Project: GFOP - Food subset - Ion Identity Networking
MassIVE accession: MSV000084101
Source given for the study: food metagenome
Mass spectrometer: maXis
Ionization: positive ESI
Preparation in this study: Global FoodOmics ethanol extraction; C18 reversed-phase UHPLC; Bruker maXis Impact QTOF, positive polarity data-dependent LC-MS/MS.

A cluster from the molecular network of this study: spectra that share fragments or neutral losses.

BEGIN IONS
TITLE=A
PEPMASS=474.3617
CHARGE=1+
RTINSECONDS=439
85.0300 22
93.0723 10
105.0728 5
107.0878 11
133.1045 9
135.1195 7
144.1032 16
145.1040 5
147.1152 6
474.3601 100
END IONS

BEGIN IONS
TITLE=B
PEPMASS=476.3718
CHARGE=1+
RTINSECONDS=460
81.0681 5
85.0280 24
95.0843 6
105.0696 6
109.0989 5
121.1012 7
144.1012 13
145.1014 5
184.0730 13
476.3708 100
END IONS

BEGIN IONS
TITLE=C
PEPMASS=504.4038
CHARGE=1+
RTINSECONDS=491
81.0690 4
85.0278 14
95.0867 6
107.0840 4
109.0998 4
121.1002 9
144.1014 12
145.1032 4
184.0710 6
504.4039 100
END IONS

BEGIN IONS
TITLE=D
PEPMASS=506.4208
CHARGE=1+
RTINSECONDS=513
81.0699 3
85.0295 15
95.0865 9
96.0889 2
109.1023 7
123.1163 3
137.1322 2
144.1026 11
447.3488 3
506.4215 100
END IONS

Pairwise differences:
C - B: 28.0320 (+C2H4)
B - A: 2.0100 (+H2)
D - C: 2.0170 (+H2)

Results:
B: acylcarnitine; CAR 22:4; C29H49NO4; [M+H]+. The chain is known only by its carbons and double bonds.
C: CAR 24:4, C31H53NO4, [M+H]+; acylcarnitine by its class-specific fragments. The chain is known only by its carbons and double bonds.
A: Composition C29H48NO4+; not identified further.
D: Lipid: CAR 24:3 (C31H55NO4, [M+H]+). Double-bond position and branching are not determined.
